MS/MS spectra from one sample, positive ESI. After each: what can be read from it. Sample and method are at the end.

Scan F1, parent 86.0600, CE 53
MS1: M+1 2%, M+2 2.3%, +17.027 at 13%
peaks = [(56.0497, 12, "C3H6N+"), (58.0655, 85, "C3H8N+"), (60.9698, 12), (83.0806, 12), (86.0601, 999, "precursor")]
Which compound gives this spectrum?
The ion is C4H8NO+. (p = 0.99). RT 526 s.
Chance of each structure for C4H7NO [M+H]+: 1,3-dimethylaziridin-2-one, CC1C(=O)N1C 0.09 | 3-ethylaziridin-2-one, CCC1NC1=O 0.07 | 3,3-dimethylaziridin-2-one, CC1(C)NC1=O 0.06 | none of these 0.78

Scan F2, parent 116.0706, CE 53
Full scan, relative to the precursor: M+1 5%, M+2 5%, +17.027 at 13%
peaks = [(55.0803, 43), (58.0292, 47, "C2H4NO+"), (58.0656, 80, "C3H8N+"), (59.0609, 144), (70.0656, 72, "C4H8N+"), (71.0130, 999, "C3H3O2+"), (71.0607, 102), (74.0965, 56), (75.0552, 257), (86.0602, 60, "C4H8NO+"), (88.0394, 873, "C3H6NO2+"), (98.0603, 48, "C5H8NO+"), (116.0709, 295, "precursor")]
Identity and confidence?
C5H10NO2+; most likely C5H9NO2 as [M+H]+. No structure assigned. (p = 0.87). RT 526 s.
Chance of each structure for C5H9NO2 [M+H]+: 3-ethoxyprop-2-enamide, CCOC=CC(N)=O 0.10 | none of these 0.90

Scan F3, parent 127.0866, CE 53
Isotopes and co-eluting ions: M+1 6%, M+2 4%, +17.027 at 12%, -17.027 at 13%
peaks = [(59.0705, 95), (69.0450, 108, "C3H5N2+"), (81.0449, 214, "C4H5N2+"), (83.0607, 335, "C4H7N2+"), (85.0764, 147, "C4H9N2+"), (86.0602, 686, "C4H8NO+"), (109.0764, 371, "C6H9N2+"), (110.0604, 172, "C6H8NO+"), (127.0867, 999, "precursor")]
Best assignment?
The ion is C6H11N2O+. (p = 1.00). RT 530 s.

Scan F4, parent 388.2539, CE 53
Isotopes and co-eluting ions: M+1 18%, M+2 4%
peaks = [(89.0598, 411, "C4H9O2+"), (92.0017, 79), (122.0197, 54), (133.0864, 117, "C6H13O3+"), (139.8672, 55), (186.1318, 63), (371.2278, 999, "C16H35O9+"), (388.2547, 181, "precursor")]
What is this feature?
Octaethylene glycol, OCCOCCOCCOCCOCCOCCOCCOCCO or a close isomer (C16H34O9, [M+NH4]+). (p = 0.91). RT 533 s.
Chance of each structure for C16H34O9 [M+NH4]+: Octaethylene glycol, OCCOCCOCCOCCOCCOCCOCCOCCO 0.44 | none of these 0.56

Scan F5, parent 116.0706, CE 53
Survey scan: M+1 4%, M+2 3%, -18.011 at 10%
peaks = [(58.0654, 999, "C3H8N+"), (59.0733, 286), (72.0809, 399, "C4H10N+"), (92.0035, 248), (95.0588, 198), (100.0757, 798)]
What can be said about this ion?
The ion is C5H10NO2+. (p = 0.99). RT 536 s.
Chance of each structure for C5H10NO2 [M]+: C[N+](C)(C)C(=O)C=O (in silico) 0.08 | C[N+](C)(C)C1OC1=O (in silico) 0.03 | none of these 0.89

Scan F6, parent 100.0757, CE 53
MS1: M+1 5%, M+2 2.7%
peaks = [(58.0290, 40, "C2H4NO+"), (58.0655, 112, "C3H8N+"), (59.0607, 221), (60.0447, 999, "C2H6NO+"), (60.0811, 148), (92.0024, 75)]
Identity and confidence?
The ion is C5H10NO+. (p = 1.00). RT 536 s.

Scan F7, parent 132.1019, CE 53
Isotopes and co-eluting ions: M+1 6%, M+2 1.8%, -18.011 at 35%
peaks = [(55.0546, 350, "C4H7+"), (72.0809, 963, "C4H10N+"), (114.0913, 493, "C6H12NO+"), (115.0756, 999, "C6H11O2+"), (120.9550, 469)]
What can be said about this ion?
C6H14NO2+; most likely C6H13NO2 as [M+H]+. No structure assigned. (p = 0.86). RT 539 s.

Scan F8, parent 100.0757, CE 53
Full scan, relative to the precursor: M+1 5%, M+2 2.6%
peaks = [(58.0292, 47, "C2H4NO+"), (58.0655, 98, "C3H8N+"), (59.0607, 165), (60.0447, 999, "C2H6NO+"), (60.0812, 100)]
What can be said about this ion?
The ion is C5H10NO+. (p = 1.00). RT 539 s.

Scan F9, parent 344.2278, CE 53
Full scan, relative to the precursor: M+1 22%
peaks = [(89.0599, 495, "C4H9O2+ (piece *CCOCCO)"), (92.0035, 286), (92.9003, 95), (97.9219, 98), (133.0861, 160, "C6H13O3+ (piece *CCOCCOCCO)"), (277.8541, 102), (327.2025, 999, "C14H31O8+"), (344.2282, 112, "precursor")]
Best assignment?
C14H30O8, seen as [M+NH4]+; assigned to heptaethylene glycol, OCCOCCOCCOCCOCCOCCOCCO. (p = 0.93). RT 540 s.
Chance of each structure for C14H30O8 [M+NH4]+: heptaethylene glycol, OCCOCCOCCOCCOCCOCCOCCO 0.93 | none of these 0.07

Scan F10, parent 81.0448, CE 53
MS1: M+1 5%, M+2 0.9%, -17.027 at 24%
peaks = [(53.9979, 482), (54.0343, 999, "C3H4N+"), (81.0448, 617, "precursor")]
Best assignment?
C4H5N2+; most likely C4H4N2 as [M+H]+. No structure assigned. (p = 0.90). RT 542 s.
Chance of each structure for C4H4N2 [M+H]+: Pyrimidine, c1cncnc1 0.30 | Pyrazine, c1cnccn1 0.17 | Succinonitrile, N#CCCC#N 0.09 | Pyridazine, c1ccnnc1 0.08 | cyclobut-3-ene-1,2-diimine, N=c1ccc1=N 0.06 | none of these 0.30

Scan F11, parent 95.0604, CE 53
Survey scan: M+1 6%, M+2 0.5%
peaks = [(54.0343, 999, "C3H4N+")]
Which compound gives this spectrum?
The ion is C5H7N2+. (p = 1.00). RT 545 s.

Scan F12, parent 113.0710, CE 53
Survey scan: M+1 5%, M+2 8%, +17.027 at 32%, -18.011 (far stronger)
peaks = [(68.0496, 128, "C4H6N+"), (69.0449, 426, "C3H5N2+"), (69.0483, 77), (72.0811, 194), (87.9992, 86), (95.0603, 835, "C5H7N2+"), (98.0477, 122), (113.0711, 999, "precursor")]
Best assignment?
C5H9N2O+; most likely C5H8N2O as [M+H]+. No structure assigned. (p = 0.93). RT 546 s.

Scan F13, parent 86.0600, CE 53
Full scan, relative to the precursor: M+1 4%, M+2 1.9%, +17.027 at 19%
peaks = [(55.9671, 13), (58.0655, 35, "C3H8N+"), (86.0601, 999, "precursor")]
Which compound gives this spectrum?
The ion is C4H8NO+. This ion alone may not settle the call. (p = 0.98). RT 549 s.

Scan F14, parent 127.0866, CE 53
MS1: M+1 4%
peaks = [(54.0577, 131), (77.0807, 145), (83.0603, 327, "C4H7N2+"), (86.0601, 739, "C4H8NO+"), (109.0765, 166, "C6H9N2+"), (127.0866, 999, "precursor")]
Best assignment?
The ion is C6H11N2O+. (p = 0.99). RT 553 s.

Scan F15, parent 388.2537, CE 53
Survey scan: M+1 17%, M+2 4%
peaks = [(89.0596, 330, "C4H9O2+"), (130.9360, 63), (133.0859, 121, "C6H13O3+"), (191.9308, 68), (359.9647, 87), (371.2276, 999, "C16H35O9+"), (371.2697, 121), (388.2525, 348, "precursor")]
Best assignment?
Octaethylene glycol, OCCOCCOCCOCCOCCOCCOCCOCCO or a close isomer (C16H34O9, [M+NH4]+). (p = 0.90). RT 556 s.
Chance of each structure for C16H34O9 [M+NH4]+: Octaethylene glycol, OCCOCCOCCOCCOCCOCCOCCOCCO 0.44 | none of these 0.56

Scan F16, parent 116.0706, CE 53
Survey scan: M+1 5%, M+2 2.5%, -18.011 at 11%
peaks = [(53.0826, 93), (56.0501, 158, "C3H6N+"), (58.0656, 999, "C3H8N+"), (59.0734, 310), (72.0809, 277, "C4H10N+"), (92.0036, 140), (100.0761, 202)]
Which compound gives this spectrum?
The ion is C5H10NO2+. (p = 1.00). RT 559 s.
Chance of each structure for C5H10NO2 [M]+: C[N+](C)(C)C(=O)C=O (in silico) 0.09 | C[N+](C)(C)C1OC1=O (in silico) 0.03 | none of these 0.88

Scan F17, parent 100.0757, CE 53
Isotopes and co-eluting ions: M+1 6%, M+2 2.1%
peaks = [(58.0656, 92, "C3H8N+"), (59.0607, 167), (60.0447, 999, "C2H6NO+"), (60.0811, 111), (92.0003, 47)]
Best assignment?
The ion is C5H10NO+. (p = 1.00). RT 559 s.

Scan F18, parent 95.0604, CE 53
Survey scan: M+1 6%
peaks = [(54.0343, 999, "C3H4N+")]
Identity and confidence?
The ion is C5H7N2+. (p = 1.00). RT 568 s.

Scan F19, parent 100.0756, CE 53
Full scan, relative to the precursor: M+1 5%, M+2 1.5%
peaks = [(58.0291, 53, "C2H4NO+"), (58.0655, 112, "C3H8N+"), (59.0607, 164), (60.0447, 999, "C2H6NO+"), (60.0811, 149)]
Which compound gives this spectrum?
The ion is C5H10NO+. (p = 1.00). RT 569 s.

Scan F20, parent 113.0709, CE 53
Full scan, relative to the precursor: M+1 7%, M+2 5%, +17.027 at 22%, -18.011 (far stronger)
peaks = [(59.0606, 117, "C2H7N2+"), (68.0496, 160, "C4H6N+"), (69.0448, 444, "C3H5N2+"), (95.0605, 505, "C5H7N2+"), (98.0478, 246), (113.0712, 999, "precursor")]
What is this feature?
The ion is C5H9N2O+. (p = 0.99). RT 572 s.

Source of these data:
Mass spectrometer: Thermo Q Exactive Orbitrap
Run type: blank
Data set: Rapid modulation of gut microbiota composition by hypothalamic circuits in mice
